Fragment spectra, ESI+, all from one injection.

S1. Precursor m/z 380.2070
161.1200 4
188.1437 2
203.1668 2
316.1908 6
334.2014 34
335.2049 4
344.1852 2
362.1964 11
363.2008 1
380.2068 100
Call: C20H30NO6+; most likely C20H29NO6 as [M+H]+. No structure assigned. Confidence 0.81. It comes off at 2.6 min.
Fragment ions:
- 161.1200 C11H15N+•
- 188.1437 C13H18N+
- 316.1908 C19H26NO3+
- 334.2014 C19H28NO4+
- 344.1852 C20H26NO4+
- 362.1964 C20H28NO5+
- 380.2068 precursor

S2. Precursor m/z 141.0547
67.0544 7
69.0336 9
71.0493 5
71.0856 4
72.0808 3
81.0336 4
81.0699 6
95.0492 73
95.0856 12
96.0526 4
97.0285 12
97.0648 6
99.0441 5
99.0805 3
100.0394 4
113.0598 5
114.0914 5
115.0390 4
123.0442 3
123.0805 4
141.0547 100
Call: Level 3: related to the [M+H]+ ion of 2-(hydroxymethyl)benzoic acid, O=C(O)c1ccccc1CO, with -C (-12.0000 Da). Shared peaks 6, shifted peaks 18. So [M+H]+ of C7H8O3. Treat the relationship as a lead only. It comes off at 3.5 min.
Fragment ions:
- 67.0544 C5H7+
- 69.0336 C4H5O+
- 71.0493 C4H7O+
- 81.0336 C5H5O+
- 95.0492 C6H7O+
- 97.0285 C5H5O2+
- 97.0648 C6H9O+
- 99.0441 C5H7O2+
- 113.0598 C6H9O2+
- 123.0442 C7H7O2+
- 141.0547 precursor

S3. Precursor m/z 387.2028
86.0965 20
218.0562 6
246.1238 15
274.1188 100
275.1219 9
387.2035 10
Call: C20H27N4O4+; most likely C20H26N4O4 as [M+H]+. No structure assigned. Class: Carboxylic acids and derivatives. Confidence 0.70. It comes off at 3.3 min.
Fragment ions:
- 86.0965 C5H12N+
- 218.0562 C10H8N3O3+
- 246.1238 C13H16N3O2+
- 274.1188 C14H16N3O3+
- 387.2035 precursor
Candidates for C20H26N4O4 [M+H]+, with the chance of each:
- CC(C)CC1NC(=O)N(c2cccc(N3C(=O)NC(CC(C)C)C3=O)c2)C1=O (29%)
- not listed (71%)

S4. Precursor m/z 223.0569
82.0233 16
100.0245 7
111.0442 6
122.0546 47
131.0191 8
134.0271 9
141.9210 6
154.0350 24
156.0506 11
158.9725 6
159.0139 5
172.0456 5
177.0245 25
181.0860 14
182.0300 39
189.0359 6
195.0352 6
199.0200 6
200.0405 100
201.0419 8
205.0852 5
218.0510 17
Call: No confident match or formula. It comes off at 0.3 min.

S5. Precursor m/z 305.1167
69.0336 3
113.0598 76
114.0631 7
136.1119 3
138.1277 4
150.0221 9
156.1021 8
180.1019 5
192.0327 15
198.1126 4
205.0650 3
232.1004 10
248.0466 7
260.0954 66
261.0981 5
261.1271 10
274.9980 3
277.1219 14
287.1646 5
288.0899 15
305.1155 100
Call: C12H21N2O5S+; most likely C12H20N2O5S as [M+H]+. No structure assigned. Confidence 0.78. It comes off at 1.9 min.
Fragment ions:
- 69.0336 C4H5O+
- 113.0598 C6H9O2+
- 136.1119 C9H14N+
- 138.1277 C9H16N+
- 150.0221 C4H8NO3S+
- 156.1021 C8H14NO2+
- 180.1019 C10H14NO2+
- 192.0327 C6H10NO4S+
- 198.1126 C10H16NO3+
- 205.0650 C7H13N2O3S+
- 232.1004 C10H18NO3S+
- 260.0954 C11H18NO4S+
- 261.1271 C11H21N2O3S+
- 277.1219 C11H21N2O4S+
- 288.0899 C12H18NO5S+
- 305.1155 precursor

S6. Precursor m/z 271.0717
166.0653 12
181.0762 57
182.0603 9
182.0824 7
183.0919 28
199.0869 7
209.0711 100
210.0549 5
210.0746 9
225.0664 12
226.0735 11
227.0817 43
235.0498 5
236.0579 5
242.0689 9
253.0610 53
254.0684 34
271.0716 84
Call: C14H11N2O4+; most likely C14H10N2O4 as [M+H]+. No structure assigned. Confidence 0.89. It comes off at 1.8 min.
Fragment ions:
- 166.0653 C12H8N+
- 181.0762 C12H9N2+
- 182.0603 C12H8NO+
- 183.0919 C12H11N2+
- 199.0869 C12H11N2O+
- 209.0711 C13H9N2O+
- 210.0549 C13H8NO2+
- 225.0664 C13H9N2O2+
- 226.0735 C13H10N2O2+•
- 227.0817 C13H11N2O2+
- 253.0610 C14H9N2O3+
- 254.0684 C14H10N2O3+•
- 271.0716 precursor
Candidates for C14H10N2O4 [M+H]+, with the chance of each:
- 5,10-dihydrophenazine-2,7-dicarboxylic acid, O=C(O)c1ccc2c(c1)Nc1ccc(C(=O)O)cc1N2 (18%)
- 5,5a-dihydrophenazine-1,6-dicarboxylic acid, O=C(O)C1=CC=CC2=Nc3c(cccc3C(=O)O)NC12 (12%)
- 10H-phenazine-1,5-dicarboxylic acid, O=C(O)c1cccc2c1Nc1ccccc1N2C(=O)O (6%)
- 1,10-phenanthroline-1,10-dicarboxylic acid, O=C(O)N1C=CC=c2ccc3c(c21)N(C(=O)O)C=CC=3 (3%)
- not listed (61%)

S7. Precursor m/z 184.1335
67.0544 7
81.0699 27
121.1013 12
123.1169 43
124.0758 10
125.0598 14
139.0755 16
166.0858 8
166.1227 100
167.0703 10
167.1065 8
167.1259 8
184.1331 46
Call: Composition C10H18NO2+; not identified further. Confidence 1.00. It comes off at 2.6 min.
Fragment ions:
- 67.0544 C5H7+
- 81.0699 C6H9+
- 123.1169 C9H15+
- 124.0758 C7H10NO+
- 125.0598 C7H9O2+
- 139.0755 C8H11O2+
- 166.1227 C10H16NO+
- 167.1065 C10H15O2+
- 184.1331 precursor

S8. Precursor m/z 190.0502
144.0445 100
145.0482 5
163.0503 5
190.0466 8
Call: C10H8NO3+; most likely C10H7NO3 as [M+H]+. No structure assigned. Confidence 0.96. It comes off at 2.4 min.
Fragment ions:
- 144.0445 C9H6NO+
Candidates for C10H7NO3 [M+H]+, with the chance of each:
- Kynurenic acid, O=C(O)c1cc(=O)c2ccccc2[nH]1 (29%)
- 8-hydroxy-2-quinolinecarboxylic acid, O=C(O)c1ccc2cccc(O)c2n1 (5%)
- 3-Indoleglyoxylic acid, O=C(O)C(=O)c1c[nH]c2ccccc12 (4%)
- not listed (62%)

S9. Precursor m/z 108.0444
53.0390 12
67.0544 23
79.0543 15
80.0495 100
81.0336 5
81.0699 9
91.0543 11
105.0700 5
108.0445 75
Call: Composition C6H6NO+; not identified further. Confidence 0.92. It comes off at 2.7 min.
Fragment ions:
- 53.0390 C4H5+
- 80.0495 C5H6N+
- 81.0336 C5H5O+
- 108.0445 precursor

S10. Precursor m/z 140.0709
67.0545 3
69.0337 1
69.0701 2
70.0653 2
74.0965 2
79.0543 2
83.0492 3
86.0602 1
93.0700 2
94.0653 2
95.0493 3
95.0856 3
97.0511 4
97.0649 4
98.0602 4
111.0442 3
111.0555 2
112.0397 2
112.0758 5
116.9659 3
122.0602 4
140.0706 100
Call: Composition C7H10NO2+; not identified further. Possibly formed in the source. Confidence 0.99. It comes off at 0.6 min.
Fragment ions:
- 67.0545 C5H7+
- 69.0337 C4H5O+
- 69.0701 C5H9+
- 70.0653 C4H8N+
- 79.0543 C6H7+
- 83.0492 C5H7O+
- 86.0602 C4H8NO+
- 94.0653 C6H8N+
- 95.0493 C6H7O+
- 97.0649 C6H9O+
- 98.0602 C5H8NO+
- 111.0442 C6H7O2+
- 112.0397 C5H6NO2+
- 112.0758 C6H10NO+
- 122.0602 C7H8NO+
- 140.0706 precursor

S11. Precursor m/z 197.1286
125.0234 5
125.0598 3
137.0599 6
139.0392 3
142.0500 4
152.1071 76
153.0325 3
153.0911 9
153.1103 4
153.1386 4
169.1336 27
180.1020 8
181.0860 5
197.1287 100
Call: Composition C10H17N2O2+; not identified further. Confidence 1.00. It comes off at 3.0 min.
Fragment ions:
- 125.0598 C7H9O2+
- 137.0599 C8H9O2+
- 152.1071 C9H14NO+
- 153.0911 C9H13O2+
- 153.1386 C9H17N2+
- 169.1336 C9H17N2O+
- 180.1020 C10H14NO2+
- 197.1287 precursor

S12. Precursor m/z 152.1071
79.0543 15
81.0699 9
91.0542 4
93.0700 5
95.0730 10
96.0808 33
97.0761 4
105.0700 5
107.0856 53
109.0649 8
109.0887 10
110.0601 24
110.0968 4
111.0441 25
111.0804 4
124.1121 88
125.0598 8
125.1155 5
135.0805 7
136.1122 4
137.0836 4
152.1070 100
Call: Composition C9H14NO+; not identified further. Confidence 1.00. It comes off at 2.8 min.
Fragment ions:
- 79.0543 C6H7+
- 81.0699 C6H9+
- 91.0542 C7H7+
- 93.0700 C7H9+
- 96.0808 C6H10N+
- 105.0700 C8H9+
- 107.0856 C8H11+
- 109.0649 C7H9O+
- 110.0601 C6H8NO+
- 110.0968 C7H12N+
- 111.0804 C7H11O+
- 124.1121 C8H14N+
- 135.0805 C9H11O+
- 152.1070 precursor

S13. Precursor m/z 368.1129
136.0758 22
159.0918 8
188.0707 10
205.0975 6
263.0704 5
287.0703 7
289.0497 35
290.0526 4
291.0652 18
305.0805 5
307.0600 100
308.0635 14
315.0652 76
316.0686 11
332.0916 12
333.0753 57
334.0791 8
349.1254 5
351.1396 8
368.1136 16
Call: C20H18NO6+; most likely C20H17NO6 as [M+H]+. No structure assigned. Confidence 0.95. It comes off at 2.8 min.
Fragment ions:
- 136.0758 C8H10NO+
- 188.0707 C11H10NO2+
- 263.0704 C17H11O3+
- 287.0703 C19H11O3+
- 291.0652 C18H11O4+
- 305.0805 C19H13O4+
- 307.0600 C18H11O5+
- 315.0652 C20H11O4+
- 332.0916 C20H14NO4+
- 333.0753 C20H13O5+
- 368.1136 precursor
Candidates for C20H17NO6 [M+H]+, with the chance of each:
- CC(O)C1(N)CC(=O)c2c(O)c3c(c(O)c2C1)C(=O)c1ccccc1C3=O (in silico) (9%)
- CC(=O)C1Cc2c(O)c3c(c(O)c2C(N)(O)C1)C(=O)c1ccccc1C3=O (5%)
- NCC(=O)C1Cc2c(O)c3c(c(O)c2C(O)C1)C(=O)c1ccccc1C3=O (5%)
- not listed (81%)

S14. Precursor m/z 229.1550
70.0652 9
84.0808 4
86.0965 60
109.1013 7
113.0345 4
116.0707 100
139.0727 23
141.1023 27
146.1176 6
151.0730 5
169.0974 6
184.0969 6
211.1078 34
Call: C11H21N2O3+; most likely C11H20N2O3 as [M+H]+. No structure assigned. Confidence 0.93. It comes off at 0.9 min.
Fragment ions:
- 70.0652 C4H8N+
- 84.0808 C5H10N+
- 86.0965 C5H12N+
- 109.1013 C8H13+
- 113.0345 C4H5N2O2+
- 116.0707 C5H10NO2+
- 141.1023 C7H13N2O+
- 146.1176 C7H16NO2+
- 169.0974 C8H13N2O2+
- 184.0969 C9H14NO3+
Candidates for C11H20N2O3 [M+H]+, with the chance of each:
- Leucylproline, CC(C)CC(N)C(=O)N1CCCC1C(=O)O (30%)
- H-Ile-Pro-OH, CCC(C)C(N)C(=O)N1CCCC1C(=O)O (15%)
- not listed (55%)

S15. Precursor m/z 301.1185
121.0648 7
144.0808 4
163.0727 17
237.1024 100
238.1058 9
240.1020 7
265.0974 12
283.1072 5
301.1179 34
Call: C16H17N2O4+; most likely C16H16N2O4 as [M+H]+. No structure assigned. Confidence 0.82. It comes off at 3.3 min.
Fragment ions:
- 121.0648 C8H9O+
- 144.0808 C10H10N+
- 237.1024 C15H13N2O+
- 240.1020 C15H14NO2+
- 265.0974 C16H13N2O2+
- 283.1072 C16H15N2O3+
- 301.1179 precursor

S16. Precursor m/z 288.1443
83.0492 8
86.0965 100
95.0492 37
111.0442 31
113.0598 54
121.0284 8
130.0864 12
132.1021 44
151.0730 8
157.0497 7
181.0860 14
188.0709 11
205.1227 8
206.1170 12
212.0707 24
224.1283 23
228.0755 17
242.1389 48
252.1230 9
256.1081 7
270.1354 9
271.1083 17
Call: C13H22NO6+; most likely C13H21NO6 as [M+H]+. No structure assigned. Class: Carboxylic acids and derivatives. Confidence 0.96. It comes off at 3.1 min.
Fragment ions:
- 83.0492 C5H7O+
- 86.0965 C5H12N+
- 95.0492 C6H7O+
- 111.0442 C6H7O2+
- 113.0598 C6H9O2+
- 121.0284 C7H5O2+
- 130.0864 C6H12NO2+
- 132.1021 C6H14NO2+
- 157.0497 C7H9O4+
- 181.0860 C10H13O3+
- 188.0709 C11H10NO2+
- 206.1170 C12H16NO2+
- 224.1283 C12H18NO3+
- 242.1389 C12H20NO4+
- 252.1230 C13H18NO4+
Candidates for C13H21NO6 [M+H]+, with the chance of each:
- CC(C)CC(NC(=O)C1=CC(O)C(O)C(O)C1)C(=O)O (in silico) (19%)
- CCC(C)C(NC(=O)C1=CC(O)C(O)C(O)C1)C(=O)O (in silico) (3%)
- not listed (78%)

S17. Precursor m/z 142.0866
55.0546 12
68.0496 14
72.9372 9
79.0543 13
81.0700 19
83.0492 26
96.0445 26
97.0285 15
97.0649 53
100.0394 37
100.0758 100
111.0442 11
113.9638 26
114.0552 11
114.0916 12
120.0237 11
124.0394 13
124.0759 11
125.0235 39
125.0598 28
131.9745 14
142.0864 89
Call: Composition C7H12NO2+; not identified further. Confidence 0.99. It comes off at 0.6 min.
Fragment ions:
- 55.0546 C4H7+
- 68.0496 C4H6N+
- 79.0543 C6H7+
- 81.0700 C6H9+
- 83.0492 C5H7O+
- 96.0445 C5H6NO+
- 97.0285 C5H5O2+
- 97.0649 C6H9O+
- 100.0394 C4H6NO2+
- 100.0758 C5H10NO+
- 111.0442 C6H7O2+
- 114.0552 C5H8NO2+
- 114.0916 C6H12NO+
- 124.0759 C7H10NO+
- 125.0598 C7H9O2+
- 142.0864 precursor

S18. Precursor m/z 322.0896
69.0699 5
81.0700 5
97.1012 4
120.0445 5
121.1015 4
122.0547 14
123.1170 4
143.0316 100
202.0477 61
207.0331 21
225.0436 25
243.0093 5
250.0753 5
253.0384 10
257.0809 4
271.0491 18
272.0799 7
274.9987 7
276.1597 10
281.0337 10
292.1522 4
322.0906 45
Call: C13H17NNaO7+; most likely C13H17NO7 as [M+Na]+. No structure assigned. Confidence 0.97. It comes off at 2.0 min.
Fragment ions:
- 69.0699 C5H9+
- 81.0700 C6H9+
- 97.1012 C7H13+
- 120.0445 C7H6NO+
- 123.1170 C9H15+
- 143.0316 C4H8NaO4+
- 202.0477 C9H9NNaO3+
- 322.0906 precursor
Candidates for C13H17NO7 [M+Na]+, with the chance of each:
- O=CC(Nc1ccc(C(=O)O)cc1)C(O)C(O)C(O)CO (in silico) (7%)
- N-(4-carboxyphenyl)hexopyranosylamine, O=C(O)c1ccc(NC2OC(CO)C(O)C(O)C2O)cc1 (3%)
- not listed (90%)

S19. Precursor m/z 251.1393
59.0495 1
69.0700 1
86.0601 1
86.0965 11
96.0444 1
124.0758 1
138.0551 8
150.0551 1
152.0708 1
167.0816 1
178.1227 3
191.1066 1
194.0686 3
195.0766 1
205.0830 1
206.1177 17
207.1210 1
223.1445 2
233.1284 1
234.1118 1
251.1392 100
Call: Composition C13H19N2O3+; not identified further. Confidence 0.99. It comes off at 3.1 min.
Fragment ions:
- 59.0495 C3H7O+
- 69.0700 C5H9+
- 86.0601 C4H8NO+
- 86.0965 C5H12N+
- 96.0444 C5H6NO+
- 124.0758 C7H10NO+
- 138.0551 C7H8NO2+
- 150.0551 C8H8NO2+
- 152.0708 C8H10NO2+
- 167.0816 C8H11N2O2+
- 178.1227 C11H16NO+
- 191.1066 C12H15O2+
- 194.0686 C9H10N2O3+•
- 195.0766 C9H11N2O3+
- 206.1177 C12H16NO2+
- 223.1445 C12H19N2O2+
- 233.1284 C13H17N2O2+
- 234.1118 C13H16NO3+
- 251.1392 precursor

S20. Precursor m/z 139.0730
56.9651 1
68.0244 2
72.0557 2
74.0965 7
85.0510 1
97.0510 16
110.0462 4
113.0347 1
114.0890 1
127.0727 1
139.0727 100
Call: Composition C4H7N6+; not identified further. Possibly formed in the source. Confidence 0.97. It comes off at 0.2 min.

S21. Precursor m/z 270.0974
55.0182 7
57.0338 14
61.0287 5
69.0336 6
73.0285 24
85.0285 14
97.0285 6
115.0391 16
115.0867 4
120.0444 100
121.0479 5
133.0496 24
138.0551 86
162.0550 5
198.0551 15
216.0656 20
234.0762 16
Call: C12H16NO6+; most likely C12H15NO6 as [M+H]+. No structure assigned. Class: Benzene and substituted derivatives. Confidence 1.00. It comes off at 2.7 min.
Fragment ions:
- 55.0182 C3H3O+
- 57.0338 C3H5O+
- 61.0287 C2H5O2+
- 69.0336 C4H5O+
- 73.0285 C3H5O2+
- 85.0285 C4H5O2+
- 97.0285 C5H5O2+
- 115.0391 C5H7O3+
- 120.0444 C7H6NO+
- 133.0496 C5H9O4+
- 138.0551 C7H8NO2+
- 162.0550 C9H8NO2+
- 198.0551 C12H8NO2+
- 216.0656 C12H10NO3+
- 234.0762 C12H12NO4+
Candidates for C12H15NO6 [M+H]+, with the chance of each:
- O=C(O)c1ccccc1NC1OC(CO)C(O)C1O (8%)
- 2-[(3,4,5-trihydroxyoxan-2-yl)amino]benzoic acid, O=C(O)c1ccccc1NC1OCC(O)C(O)C1O (6%)
- not listed (86%)

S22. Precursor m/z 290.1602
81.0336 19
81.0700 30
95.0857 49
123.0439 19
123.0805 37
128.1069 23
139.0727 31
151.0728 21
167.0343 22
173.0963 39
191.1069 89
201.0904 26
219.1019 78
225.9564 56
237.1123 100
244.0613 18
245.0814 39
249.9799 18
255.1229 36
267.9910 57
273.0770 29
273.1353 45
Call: Composition C13H24NO6+; not identified further. Confidence 0.99. It comes off at 1.4 min.
Fragment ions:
- 81.0336 C5H5O+
- 81.0700 C6H9+
- 95.0857 C7H11+
- 123.0439 C7H7O2+
- 123.0805 C8H11O+
- 173.0963 C12H13O+
- 191.1069 C12H15O2+
- 201.0904 C13H13O2+
- 219.1019 C13H15O3+
- 237.1123 C13H17O4+
- 255.1229 C13H19O5+

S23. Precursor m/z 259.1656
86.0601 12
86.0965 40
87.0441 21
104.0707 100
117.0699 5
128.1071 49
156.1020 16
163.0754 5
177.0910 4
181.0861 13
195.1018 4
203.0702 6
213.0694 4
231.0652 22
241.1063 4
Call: C12H23N2O4+; most likely C12H22N2O4 as [M+H]+. No structure assigned. Class: Carboxylic acids and derivatives. Confidence 0.98. It comes off at 2.6 min.
Fragment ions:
- 86.0601 C4H8NO+
- 86.0965 C5H12N+
- 87.0441 C4H7O2+
- 104.0707 C4H10NO2+
- 117.0699 C9H9+
- 128.1071 C7H14NO+
- 156.1020 C8H14NO2+
- 163.0754 C10H11O2+
- 177.0910 C11H13O2+
- 181.0861 C10H13O3+
- 195.1018 C11H15O3+

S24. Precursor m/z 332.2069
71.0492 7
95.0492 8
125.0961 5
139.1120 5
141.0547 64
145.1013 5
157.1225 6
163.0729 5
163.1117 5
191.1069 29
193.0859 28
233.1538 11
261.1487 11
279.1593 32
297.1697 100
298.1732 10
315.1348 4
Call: C16H30NO6+; most likely C16H26O6 as [M+NH4]+. No structure assigned. Confidence 0.99. It comes off at 3.4 min.
Fragment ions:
- 71.0492 C4H7O+
- 95.0492 C6H7O+
- 125.0961 C8H13O+
- 139.1120 C9H15O+
- 141.0547 C7H9O3+
- 145.1013 C11H13+
- 157.1225 C9H17O2+
- 163.1117 C11H15O+
- 233.1538 C15H21O2+
- 261.1487 C16H21O3+
- 279.1593 C16H23O4+
- 297.1697 C16H25O5+

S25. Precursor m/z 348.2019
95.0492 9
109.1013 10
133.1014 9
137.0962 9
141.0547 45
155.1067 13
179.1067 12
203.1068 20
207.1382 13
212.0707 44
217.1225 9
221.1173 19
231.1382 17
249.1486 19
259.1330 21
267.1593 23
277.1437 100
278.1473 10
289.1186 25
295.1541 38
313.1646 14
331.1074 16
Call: C16H30NO7+; most likely C16H26O7 as [M+NH4]+. No structure assigned. Confidence 0.99. It comes off at 3.2 min.
Fragment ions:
- 95.0492 C6H7O+
- 109.1013 C8H13+
- 133.1014 C10H13+
- 137.0962 C9H13O+
- 141.0547 C7H9O3+
- 155.1067 C9H15O2+
- 179.1067 C11H15O2+
- 203.1068 C13H15O2+
- 207.1382 C13H19O2+
- 217.1225 C14H17O2+
- 221.1173 C13H17O3+
- 231.1382 C15H19O2+
- 249.1486 C15H21O3+
- 259.1330 C16H19O3+
- 267.1593 C15H23O4+
- 277.1437 C16H21O4+
- 295.1541 C16H23O5+
- 313.1646 C16H25O6+

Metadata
Source: Alternaria
Acquired on: Q Exactive
This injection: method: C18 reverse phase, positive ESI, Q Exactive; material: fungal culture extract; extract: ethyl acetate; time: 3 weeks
Project: Chemical and Genetic Fungal Diversity
Accession: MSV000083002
